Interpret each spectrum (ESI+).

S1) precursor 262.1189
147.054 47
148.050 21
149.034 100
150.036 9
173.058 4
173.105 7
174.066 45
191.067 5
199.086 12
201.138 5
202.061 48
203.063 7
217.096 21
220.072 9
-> Neutral formula C13H15N3O3 ([M+H]+); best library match Imazapyr, SMILES C1(C)(C(C)C)N=C(c2ncccc2C(=O)O)NC1=O. Retention time: 3.1 min.
Peak assignments: 148.050 C7H6N3O+; 149.034 C7H5N2O2+; 174.066 C9H8N3O+ loss of C4H8O2; 199.086 C12H11N2O+ loss of CH5NO2; 202.061 C10H8N3O2+ loss of C3H8O; 217.096 C12H13N2O2+ loss of CH3NO; 220.072 C10H10N3O3+ loss of C3H6

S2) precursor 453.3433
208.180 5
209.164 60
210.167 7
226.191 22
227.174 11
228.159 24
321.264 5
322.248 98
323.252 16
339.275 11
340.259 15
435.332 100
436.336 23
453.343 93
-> Composition C24H45N4O4+; not identified further. (p = 0.98). Retention time: 3.3 min.
Peak assignments: 208.180 C12H22N3+; 209.164 C12H21N2O+; 226.191 C12H24N3O+; 321.264 C18H33N4O+; 322.248 C18H32N3O2+; 339.275 C18H35N4O2+; 340.259 C18H34N3O3+; 435.332 C24H43N4O3+ loss of H2O; 453.343 precursor

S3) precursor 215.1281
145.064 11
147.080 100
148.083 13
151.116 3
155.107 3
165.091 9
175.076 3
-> Composition C11H19O4+; not identified further. This ion alone may not settle the call. (p = 0.93). Retention time: 5.7 min.
Peak assignments: 147.080 C10H11O+ loss of CH8O3; 165.091 C10H13O2+ loss of CH6O2

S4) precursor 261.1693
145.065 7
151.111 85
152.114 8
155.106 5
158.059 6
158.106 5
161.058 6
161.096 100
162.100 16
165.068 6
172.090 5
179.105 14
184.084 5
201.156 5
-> Likely formula C13H24O5 ([M+H]+, ion C13H25O5+). (p = 0.96). Retention time: 6.8 min.
Peak assignments: 145.065 C10H9O+; 151.111 C10H15O+; 155.106 C9H15O2+; 161.096 C11H13O+

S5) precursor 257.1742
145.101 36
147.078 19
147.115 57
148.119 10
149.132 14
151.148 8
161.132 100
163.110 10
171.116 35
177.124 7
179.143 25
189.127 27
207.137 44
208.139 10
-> Likely formula C14H24O4 ([M+H]+, ion C14H25O4+). (p = 0.96). Retention time: 7.9 min.
Peak assignments: 145.101 C11H13+; 149.132 C11H17+; 151.148 C11H19+; 161.132 C12H17+ loss of C2H8O4; 179.143 C12H19O+ loss of C2H6O3; 189.127 C13H17O+ loss of CH8O3; 207.137 C13H19O2+ loss of CH6O2

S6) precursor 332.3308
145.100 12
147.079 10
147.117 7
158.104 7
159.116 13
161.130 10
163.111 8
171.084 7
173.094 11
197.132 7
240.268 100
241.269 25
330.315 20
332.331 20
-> Benzyl-dimethyl-tetradecylammonium, CCCCCCCCCCCCCC[N+](C)(C)Cc1ccccc1 or a close isomer (C23H42N, [M]+). (p = 0.98). Retention time: 9.5 min.
Peak assignments: 147.117 C11H15+; 159.116 C12H15+; 240.268 C16H34N+ loss of C7H8; 332.331 precursor
Ranked candidates for C23H42N [M]+: Benzyl-dimethyl-tetradecylammonium, CCCCCCCCCCCCCC[N+](C)(C)Cc1ccccc1 (0.43); not listed (0.57)

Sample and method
Source given for the study: environmental samples
Preparation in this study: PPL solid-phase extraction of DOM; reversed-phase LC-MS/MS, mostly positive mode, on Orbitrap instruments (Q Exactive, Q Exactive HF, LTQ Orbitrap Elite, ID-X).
Material: algae extract 45% in marine DOM
Extract: PPL solid-phase extraction
Method: laboratory 10
Title: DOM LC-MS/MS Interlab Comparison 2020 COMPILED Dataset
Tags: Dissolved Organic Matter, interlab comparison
